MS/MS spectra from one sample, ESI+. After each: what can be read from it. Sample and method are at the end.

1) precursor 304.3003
81.0701	15
91.0543	421	C7H7+
95.0857	19	C7H11+
109.1013	22	C8H13+
173.1173	17
187.1328	19
197.1900	23
212.2375	249	C14H30N+ (loss of C7H8)
304.3001	999	C21H38N+ precursor
Call: The ion is C21H38N+. Class: Benzene and substituted derivatives. Confidence 1.00. tR 10.5 min.

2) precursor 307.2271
81.0701	317	C6H9+
85.0650	792	C5H9O+
93.0700	268	C7H9+
95.0856	462	C7H11+
107.0856	379	C8H11+
109.1012	714	C8H13+
113.0597	285	C6H9O2+
119.0856	259	C9H11+
121.1013	400	C9H13+
135.1168	462	C10H15+
145.1012	328	C11H13+
159.1168	300	C12H15+
177.1638	999	C13H21+
187.1481	239	C14H19+
243.2108	459	C18H27+ (loss of CH2O2 + H2O)
271.2057	563	C19H27O+ (loss of 2 H2O)
279.1958	316	C17H27O3+ (loss of C2H4)
289.2159	556	C19H29O2+ (loss of H2O)
Call: The ion is C19H31O3+. Confidence 1.00. tR 10.2 min.

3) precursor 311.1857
81.0701	361	C6H9+
83.0493	168	C5H7O+
83.0855	121	C6H11+
93.0699	172	C7H9+
95.0490	116	C6H7O+
95.0855	385	C7H11+
98.9843	267
103.0390	235	C4H7O3+
107.0491	394	C7H7O+
107.0856	193	C8H11+
109.1012	277	C8H13+
119.0857	142	C9H11+
121.1010	238	C9H13+
123.1167	119	C9H15+
133.1011	130	C10H13+
135.0804	999	C9H11O+
135.1166	177	C10H15+
279.2324	156
Call: The ion is C17H27O5+. This ion alone may not settle the call. Confidence 0.95. tR 10.2 min.

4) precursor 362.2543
83.0493	129	C5H7O+
97.0648	110	C6H9O+
101.0597	205	C5H9O2+
107.0856	38
111.0441	999	C6H7O2+
115.0753	412	C6H11O2+
129.0546	375	C6H9O3+
135.1168	204	C10H15+
143.0703	460	C7H11O3+
147.0651	101	C6H11O4+
153.1274	332	C10H17O+
161.0808	402	C7H13O4+
185.1536	187	C11H21O2+
281.1747	105	C16H25O4+ (loss of C2H11NO2)
295.1907	41	C17H27O4+ (loss of CH9NO2)
299.1853	49	C16H27O5+ (loss of C2H9NO)
313.2014	60	C17H29O5+ (loss of CH7NO)
331.2116	107	C17H31O6+ (loss of CH5N)
Call: The ion is C18H36NO6+. Class: Fatty Acyls. Confidence 1.00. tR 10.4 min.

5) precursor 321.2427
81.0701	235	C6H9+
93.0700	268	C7H9+
95.0856	308	C7H11+
107.0856	564	C8H11+
109.1013	660	C8H13+
119.0856	177	C9H11+
121.1013	371	C9H13+
123.1168	417	C9H15+
133.1011	191	C10H13+
135.1168	242	C10H15+
145.1011	174	C11H13+
147.1169	270	C11H15+
149.1326	999	C11H17+
159.1171	210	C12H15+
187.1483	162	C14H19+
257.2263	241	C19H29+ (loss of CH2O2 + H2O)
285.2212	392	C20H29O+ (loss of 2 H2O)
303.2315	783	C20H31O2+ (loss of H2O)
Call: Likely formula C20H32O3 ([M+H]+, ion C20H33O3+). Class: Prenol lipids. Confidence 0.84. tR 10.3 min.

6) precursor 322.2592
85.1013	87	C6H13+
87.0442	58	C4H7O2+
89.0598	109	C4H9O2+
103.0754	60	C5H11O2+
107.0704	34
117.0547	999	C5H9O3+
119.0704	48	C5H11O3+
179.0915	170	C7H15O5+
305.2338	38
Call: Likely formula C16H32O5 ([M+NH4]+, ion C16H36NO5+). Confidence 0.97. tR 10.6 min.

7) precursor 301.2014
79.0545	85	C6H7+
81.0701	142	C6H9+
95.0856	48	C7H11+
97.0649	57	C6H9O+
105.0699	36
107.0492	75	C7H7O+
109.1012	44	C8H13+
119.0855	35
125.0598	674	C7H9O2+
133.1013	37
153.0547	999	C8H9O3+
159.1168	36
181.1224	178	C11H17O2+
227.1278	36
241.1591	36
255.2111	61
283.2057	36
284.1943	37
Call: The ion is C16H29O5+. This ion alone may not settle the call. Confidence 0.94. tR 10.2 min.

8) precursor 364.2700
81.0701	48	C6H9+
83.0857	44	C6H11+
95.0856	43	C7H11+
97.1013	34
103.0391	176	C4H7O3+
107.0856	53	C8H11+
109.1013	33
117.0547	999	C5H9O3+
121.1013	50	C9H13+
135.0652	212	C5H11O4+
143.1068	975	C8H15O2+
163.1482	122	C12H19+
181.1588	101	C12H21O+
213.1847	30
225.1851	147
253.2163	34
315.2511	38
Call: Likely formula C18H34O6 ([M+NH4]+, ion C18H38NO6+). Confidence 0.97. tR 10.5 min.

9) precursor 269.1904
81.0700	35	C6H9+
93.0700	34	C7H9+
95.0855	44	C7H11+
107.0856	34	C8H11+
109.1012	39	C8H13+
121.1012	44	C9H13+
123.1169	36	C9H15+
133.1013	35	C10H13+
135.1167	32	C10H15+
159.1167	25	C12H15+
171.0805	458	C12H11O+ (loss of C7H14)
185.1319	25	C14H17+ (loss of C5H8O)
209.1320	30	C16H17+ (loss of C3H8O)
211.1117	25	C15H15O+ (loss of C4H10)
213.1274	192	C15H17O+ (loss of C4H8)
226.1352	57	C16H18O+•
227.1432	248	C16H19O+ (loss of C3H6)
269.1890	999	C19H25O+ precursor
Call: The ion is C19H25O+. Confidence 0.99. tR 10.4 min.
Ranked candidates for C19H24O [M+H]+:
  0.10 CC1CCCC2(C)C1=CC(=O)c1cc(C(C)C)ccc12
  0.90 not listed

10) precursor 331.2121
81.0701	218	C6H9+
93.0700	178	C7H9+
95.0855	199	C7H11+
101.0598	999	C5H9O2+
107.0855	239	C8H11+
109.1012	227	C8H13+
115.0389	147	C5H7O3+
119.0853	132	C9H11+
121.1012	127	C9H13+
125.0962	148	C8H13O+
129.0546	989	C6H9O3+
133.1010	135	C10H13+
135.1167	368	C10H15+
153.1275	570	C10H17O+
185.1537	348	C11H21O2+
203.1273	208	C10H19O4+
243.0340	164
271.0290	219
Call: Likely formula C17H30O6 ([M+H]+, ion C17H31O6+). Class: Fatty Acyls. Confidence 0.97. tR 10.3 min.

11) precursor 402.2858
81.0701	585	C6H9+
93.0701	320	C7H9+
95.0855	689	C7H11+
107.0857	541	C8H11+
109.1014	457	C8H13+
111.0442	408	C6H7O2+
115.0390	309	C5H7O3+
121.1012	491	C9H13+
133.1010	335	C10H13+
135.1167	390	C10H15+
145.1010	334	C11H13+
177.1640	710	C13H21+
183.0652	330	C9H11O4+
257.1901	376	C18H25O+
275.2009	999	C18H27O2+
283.2634	963	C18H35O2+
293.2114	374	C18H29O3+
307.2278	450	C19H31O3+ (loss of C2H9NO3)
Call: Likely formula C21H36O6 ([M+NH4]+, ion C21H40NO6+). Confidence 0.98. tR 10.5 min.

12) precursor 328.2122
81.0700	30
95.0492	41	C6H7O+
103.0390	148	C4H7O3+
107.0492	299	C7H7O+
121.0496	50	C4H9O4+
131.1065	32
135.0804	999	C9H11O+
177.1123	98
228.1963	31
279.1955	32
Call: The ion is C17H30NO5+. Confidence 0.99. tR 10.2 min.

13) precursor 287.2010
95.0855	149	C7H11+
109.1011	130	C8H13+
119.0855	120	C9H11+
133.1011	102	C10H13+
143.0857	155	C11H11+
145.1011	119	C11H13+
157.1013	167	C12H13+
159.1169	104	C12H15+
171.1168	168	C13H15+
173.1325	143	C13H17+
185.1324	108	C14H17+
213.1274	113	C15H17O+ (loss of C4H10O)
217.1589	191	C15H21O+ (loss of C4H6O)
227.1793	172	C17H23+ (loss of C2H4O2)
245.1901	212	C17H25O+ (loss of C2H2O)
259.1693	970	C17H23O2+ (loss of C2H4)
269.1900	219	C19H25O+ (loss of H2O)
287.2004	999	C19H27O2+ precursor
Call: The ion is C19H27O2+. Confidence 1.00. tR 10.2 min.

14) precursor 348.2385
83.0493	128	C5H7O+
91.0543	227	C7H7+
97.0649	116	C6H9O+
101.0598	174	C5H9O2+
111.0441	999	C6H7O2+
115.0754	459	C6H11O2+
121.1012	118	C9H13+
129.0546	390	C6H9O3+
139.1118	496	C9H15O+
143.0703	529	C7H11O3+
147.0652	114	C6H11O4+
161.0809	520	C7H13O4+
171.1380	305	C10H19O2+
240.2687	131
256.2635	132
267.1591	119	C15H23O4+ (loss of C2H11NO2)
281.1749	94	C16H25O4+ (loss of CH9NO2)
317.1960	177	C16H29O6+ (loss of CH5N)
Call: The ion is C17H34NO6+. Class: Fatty Acyls. Confidence 1.00. tR 10.2 min.

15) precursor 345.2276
81.0701	65	C6H9+
83.0493	157	C5H7O+
93.0699	60	C7H9+
95.0856	63	C7H11+
97.0649	140	C6H9O+
101.0598	225	C5H9O2+
107.0855	72	C8H11+
109.1013	53	C8H13+
111.0441	999	C6H7O2+
115.0754	447	C6H11O2+
129.0546	448	C6H9O3+
135.1168	226	C10H15+
143.0703	341	C7H11O3+
147.0653	111	C6H11O4+
153.1274	327	C10H17O+
161.0809	312	C7H13O4+
185.1536	126	C11H21O2+
281.1751	76	C16H25O4+ (loss of C2H8O2)
Call: Likely formula C18H32O6 ([M+H]+, ion C18H33O6+). Class: Fatty Acyls. Confidence 1.00. tR 10.5 min.

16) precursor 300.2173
81.0701	167	C6H9+
93.0699	78	C7H9+
95.0857	228	C7H11+
107.0856	66	C8H11+
109.0648	64	C7H9O+
115.0752	72	C6H11O2+
123.0805	96	C8H11O+
149.1326	62	C11H17+
157.1011	80	C12H13+
159.1169	437	C12H15+
173.1326	260	C13H17+
183.1169	156	C14H15+
191.1430	202	C13H19O+
201.1274	424	C14H17O+ (loss of C2H13NO3)
219.1382	999	C14H19O2+ (loss of C2H11NO2)
223.1696	98	C14H23O2+ (loss of C2H7NO2)
233.1538	304	C15H21O2+ (loss of CH9NO2)
251.1644	276	C15H23O3+ (loss of CH7NO)
Call: The ion is C16H30NO4+. Confidence 0.99. tR 10.4 min.

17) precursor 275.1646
95.0855	352	C7H11+
105.0701	525	C8H9+
109.1012	258	C8H13+
119.0855	519	C9H11+
135.0805	260	C9H11O+
145.1013	388	C11H13+
147.1169	371	C11H15+
159.1170	325	C12H15+
169.1013	262	C13H13+
173.0962	275	C12H13O+
197.1328	302	C15H17+ (loss of C2H6O3)
201.1273	351	C14H17O+ (loss of C3H6O2)
201.1637	319	C15H21+ (loss of C2H2O3)
215.1436	470	C15H19O+ (loss of C2H4O2)
243.1384	400	C16H19O2+ (loss of CH4O)
243.1741	341
257.1902	427
275.1640	999	C17H23O3+ precursor
Call: The ion is C17H23O3+. Confidence 0.99. tR 10.2 min.

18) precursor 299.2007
81.0701	125	C6H9+
95.0855	175	C7H11+
107.0857	111	C8H11+
109.1012	189	C8H13+
119.0855	115	C9H11+
121.1012	107	C9H13+
133.1012	141	C10H13+
145.1012	422	C11H13+
147.1167	104	C11H15+
151.1118	112	C10H15O+
181.1223	275	C11H17O2+
197.1324	129	C15H17+
203.1794	154	C15H23+ (loss of C5H4O2)
221.1903	259
249.1848	120	C16H25O2+ (loss of C4H2)
253.1952	112	C19H25+ (loss of CH2O2)
267.1982	113
299.2004	999	C20H27O2+ precursor
Call: The ion is C20H27O2+. Confidence 1.00. tR 10.3 min.

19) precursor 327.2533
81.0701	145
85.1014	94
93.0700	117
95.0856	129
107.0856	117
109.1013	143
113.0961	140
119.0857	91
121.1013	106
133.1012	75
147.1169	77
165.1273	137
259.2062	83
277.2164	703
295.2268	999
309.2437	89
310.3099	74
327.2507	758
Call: Unknown. tR 10.6 min.

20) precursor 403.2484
81.0701	453	C6H9+
93.0700	285	C7H9+
95.0856	238	C7H11+
105.0700	372	C8H9+
107.0856	499	C8H11+
109.1013	999	C8H13+
119.0857	267	C9H11+
121.1013	218	C9H13+
123.1168	200	C9H15+
131.0855	217	C10H11+
133.1012	349	C10H13+
143.0855	215	C11H11+
145.1012	308	C11H13+
157.1013	295	C12H13+
163.0754	234	C10H11O2+
164.0789	219
171.1168	192	C13H15+
173.1327	201	C13H17+
Call: Likely formula C24H34O5 ([M+H]+, ion C24H35O5+). Confidence 0.83. tR 10.3 min.

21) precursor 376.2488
81.0701	238	C6H9+
95.0856	221	C7H11+
97.0649	159	C6H9O+
105.0699	154	C8H9+
109.1013	220	C8H13+
111.0442	233	C6H7O2+
111.0805	494	C7H11O+
115.0755	162	C6H11O2+
125.0598	333	C7H9O2+
133.1012	159	C10H13+
135.1169	149	C10H15+
143.0703	999	C7H11O3+
157.0862	203	C8H13O3+
161.0810	506	C7H13O4+
175.0967	370	C8H15O4+
189.1638	229	C14H21+
207.1744	185	C14H23O+
299.1987	174
Call: Ion formula probably C22H34NO4+. Confidence 0.85. tR 10.6 min.

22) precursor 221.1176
105.0700	41	C8H9+
133.1012	52	C10H13+ (loss of C3H4O3)
137.0598	151	C8H9O2+ (loss of C5H8O)
161.0962	999	C11H13O+ (loss of C2H4O2)
161.1321	38
165.0548	869	C9H9O3+ (loss of C4H8)
175.1119	248	C12H15O+ (loss of CH2O2)
179.1068	713	C11H15O2+ (loss of C2H2O)
193.1225	41	C12H17O2+ (loss of CO)
203.1067	197	C13H15O2+ (loss of H2O)
221.1174	821	C13H17O3+ precursor
Call: The ion is C13H17O3+. Confidence 1.00. tR 10.4 min.

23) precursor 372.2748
81.0701	335	C6H9+
89.0599	512
93.0700	283	C7H9+
95.0856	361	C7H11+
107.0703	999	C4H11O3+
107.0855	230	C8H11+
109.1012	334	C8H13+
121.1013	333	C9H13+
133.1013	254	C10H13+
135.1169	293	C10H15+
255.1747	305	C18H23O+
273.1848	788	C18H25O2+ (loss of C2H13NO3)
275.2579	312	C16H35O3+ (loss of C4H3NO2)
277.2162	234	C18H29O2+ (loss of C2H9NO3)
283.2633	870	C18H35O2+ (loss of C2H3NO3)
287.2007	310	C19H27O2+ (loss of CH11NO3)
305.2118	518	C19H29O3+ (loss of CH9NO2)
323.2227	490	C19H31O4+ (loss of CH7NO)
Call: The ion is C20H38NO5+. Confidence 1.00. tR 10.6 min.

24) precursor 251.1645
81.0713	82
93.0712	96
95.0868	105
105.0712	76
121.0648	66	C8H9O+
121.1011	80	C9H13+
131.0857	77	C10H11+
145.1013	108	C11H13+
157.1014	105	C12H13+ (loss of C3H10O3)
159.1170	476	C12H15+ (loss of C3H8O3)
173.1326	286	C13H17+ (loss of C2H6O3)
177.1275	93	C12H17O+ (loss of C3H6O2)
183.1169	202
191.1431	221	C13H19O+ (loss of C2H4O2)
201.1274	410	C14H17O+ (loss of CH6O2)
219.1382	999	C14H19O2+ (loss of CH4O)
233.1538	211	C15H21O2+ (loss of H2O)
251.1637	489	C15H23O3+ precursor
Call: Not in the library, but it fragments like Methyl jasmonate (CCC=CCC1C(=O)CCC1CC(=O)OC) offset by +26.0157 = +C2H2. Ion C15H23O3+, neutral C15H22O3. Probably C2H2 more (two carbons and a double bond); the site is not known. The formula is firmer than the structure. tR 10.4 min.

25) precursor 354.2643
85.0649	168	C5H9O+
95.0856	200	C7H11+
113.0961	166	C7H13O+
143.0886	224
145.1012	257	C11H13+
185.1322	226	C14H17+
187.1481	629	C14H19+
201.1638	590
227.1795	466	C17H23+
241.1951	380	C18H25+
245.1902	259	C17H25O+
259.2060	286	C18H27O+ (loss of C2H9NO3)
261.1850	999	C17H25O2+ (loss of C3H11NO2)
269.1900	209	C19H25O+ (loss of CH11NO3)
287.2005	828	C19H27O2+ (loss of CH9NO2)
301.2163	950	C20H29O2+ (loss of 2 H2O + NH3)
305.2116	266	C19H29O3+ (loss of CH7NO)
319.2267	192	C20H31O3+ (loss of H2O + NH3)
Call: Likely formula C20H32O4 ([M+NH4]+, ion C20H36NO4+). Confidence 0.99. tR 10.2 min.

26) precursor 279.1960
119.0856	34
131.0855	37
145.1012	209	C11H13+
159.1169	206	C12H15+
163.1121	30
191.1067	145	C12H15O2+ (loss of C5H12O)
201.1638	236	C15H21+ (loss of C2H6O3)
205.1227	85	C13H17O2+ (loss of C4H10O)
219.1745	66	C15H23O+ (loss of C2H4O2)
247.1695	999	C16H23O2+ (loss of CH4O)
279.1971	65	C17H27O3+ precursor
Call: The ion is C17H27O3+. Confidence 1.00. tR 10.4 min.

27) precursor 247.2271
85.1014	455	C6H13+
89.0598	999
103.0390	50
107.0703	668	C4H11O3+
117.0547	106
Call: Likely formula C14H30O3 ([M+H]+, ion C14H31O3+). Confidence 0.97. tR 10.4 min.
Ranked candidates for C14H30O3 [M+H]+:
  0.38 2-(2-decoxyethoxy)ethanol, CCCCCCCCCCOCCOCCO
  0.62 not listed

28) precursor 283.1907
81.0701	181	C6H9+
93.0700	67	C7H9+
95.0856	211	C7H11+
109.0649	70	C7H9O+
123.0805	87	C8H11O+
141.0909	67	C8H13O2+
145.1012	82	C11H13+
157.1013	99
159.1169	485
173.1326	293	C13H17+
177.1275	82	C12H17O+
183.1169	182	C14H15+
191.1431	195	C13H19O+ (loss of C3H8O3)
201.1274	483	C14H17O+ (loss of C2H10O3)
219.1382	999	C14H19O2+ (loss of C2H8O2)
223.1692	101	C14H23O2+ (loss of C2H4O2)
233.1538	251	C15H21O2+ (loss of CH6O2)
251.1643	278	C15H23O3+ (loss of CH4O)
Call: Likely formula C16H26O4 ([M+H]+, ion C16H27O4+). Confidence 0.95. tR 10.4 min.

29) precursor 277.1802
93.0698	117	C7H9+
95.0856	163	C7H11+
105.0698	110	C8H9+
107.0855	141	C8H11+
109.1013	107	C8H13+
121.1011	112	C9H13+
133.1012	122	C10H13+
147.1169	106	C11H15+
161.0962	999	C11H13O+
165.0548	276	C9H9O3+
175.1117	273	C12H15O+
179.1070	208	C11H15O2+ (loss of C6H10O)
199.1485	106	C15H19+ (loss of C2H6O3)
203.1066	656	C13H15O2+ (loss of C4H10O)
217.1589	119	C15H21O+ (loss of C2H4O2)
221.1175	650	C13H17O3+ (loss of C4H8)
245.1534	124	C16H21O2+ (loss of CH4O)
277.1796	258	C17H25O3+ precursor
Call: The ion is C17H25O3+. Confidence 1.00. tR 10.4 min.

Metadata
Source given for the study: environmental samples
Instrument: Q Exactive
Preparation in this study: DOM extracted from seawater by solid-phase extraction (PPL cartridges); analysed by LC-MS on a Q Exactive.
Extract: solid-phase extraction (PPL)
Method: Q Exactive LC-MS
Material: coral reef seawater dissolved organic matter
Setting: coral reef
Data set: DOM - Curacao Coral Reef
Repository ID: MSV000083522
